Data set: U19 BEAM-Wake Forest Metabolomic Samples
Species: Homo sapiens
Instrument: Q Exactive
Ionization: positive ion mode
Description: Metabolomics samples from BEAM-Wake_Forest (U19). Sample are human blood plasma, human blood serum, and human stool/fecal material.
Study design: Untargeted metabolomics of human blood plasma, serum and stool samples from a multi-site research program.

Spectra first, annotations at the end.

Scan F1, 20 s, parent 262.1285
55.054: 5 C4H7+
84.080: 4 C5H10N+
101.060: 19 C5H9O2+
116.071: 4 C5H10NO2+
144.066: 13 C6H10NO3+
162.076: 4 C6H12NO4+
186.113: 6 C9H16NO3+ (C2H4O3 lost)
198.113: 6 C10H16NO3+ (CH2O2 + H2O lost)
216.123: 10 C10H18NO4+ (CH2O2 lost)
226.107: 12 C11H16NO4+ (2 H2O lost)
244.118: 100 C11H18NO5+ (H2O lost)
245.122: 12
262.129: 37 C11H20NO6+ precursor
Scan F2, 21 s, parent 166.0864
59.050: 3 C3H7O+
84.960: 6
87.044: 2 C4H7O2+ (C5H5N lost)
95.049: 3 C6H7O+ (C3H5NO lost)
96.044: 3 C5H6NO+ (C4H6O lost)
107.049: 3 C7H7O+ (C2H5NO lost)
119.049: 4 C8H7O+ (CH5NO lost)
120.081: 3 C8H10N+ (CH2O2 lost)
121.076: 3
122.060: 2 C7H8NO+ (C2H4O lost)
123.044: 11 C7H7O2+ (C2H5N lost)
148.076: 8 C9H10NO+ (H2O lost)
150.055: 6 C8H8NO2+ (CH4 lost)
166.086: 100 C9H12NO2+ precursor
Scan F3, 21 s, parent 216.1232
70.065: 17 C4H8N+
86.060: 6 C4H8NO+
100.076: 5 C5H10NO+
101.060: 12 C5H9O2+
116.071: 16 C5H10NO2+
130.050: 5 C5H8NO3+ (C5H10O lost)
142.087: 100 C7H12NO2+ (C3H6O2 lost)
143.090: 9
169.097: 7
170.118: 19 C9H16NO2+ (CH2O2 lost)
179.082: 6
197.093: 5
200.092: 5 C9H14NO4+ (CH4 lost)
216.123: 87 C10H18NO4+ precursor
Scan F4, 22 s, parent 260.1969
72.081: 6 C4H10N+
84.081: 100 C5H10N+
85.084: 5
86.097: 48 C5H12N+
129.102: 22 C6H13N2O+
130.050: 10 C5H8NO3+
130.087: 8 C6H12NO2+
143.118: 6 C7H15N2O+
147.077: 12 C5H11N2O3+
147.113: 12 C6H15N2O2+
148.061: 7
243.170: 13 C12H23N2O3+ (NH3 lost)
244.118: 9
260.197: 28 C12H26N3O3+ precursor
Scan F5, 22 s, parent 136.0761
55.935: 4
73.065: 5
81.070: 4 C6H9+ (C2HNO lost)
91.054: 63 C7H7+ (CH3NO lost)
92.058: 4
96.044: 4 C5H6NO+ (C3H4 lost)
109.065: 5 C7H9O+ (HCN lost)
110.060: 11 C6H8NO+ (C2H2 lost)
118.065: 4 C8H8N+ (H2O lost)
119.049: 41 C8H7O+ (NH3 lost)
120.081: 4
122.037: 6
128.951: 6
136.076: 100 C8H10NO+ precursor

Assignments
F1 (262.1285): The ion is C11H20NO6+.
F2 (166.0864): The ion is C9H12NO2+.
F3 (216.1232): The ion is C10H18NO4+. Likely class: Carboxylic acids and derivatives.
F4 (260.1969): Ion C12H26N3O3+, likely [M+H]+ of C12H25N3O3; structure open. Likely class: Carboxylic acids and derivatives.
Ranked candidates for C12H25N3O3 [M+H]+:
- isoleucyl-lysine, CCC(C)C(N)C(=O)NC(CCCCN)C(=O)O: 0.17
- leucyllysine, CC(C)CC(N)C(=O)NC(CCCCN)C(=O)O: 0.10
- H-Lys-Leu-OH, CC(C)CC(NC(=O)C(N)CCCCN)C(=O)O: 0.04
- Lysyl-Isoleucine, CCC(C)C(NC(=O)C(N)CCCCN)C(=O)O: 0.04
- not listed: 0.65
F5 (136.0761): The ion is C8H10NO+.
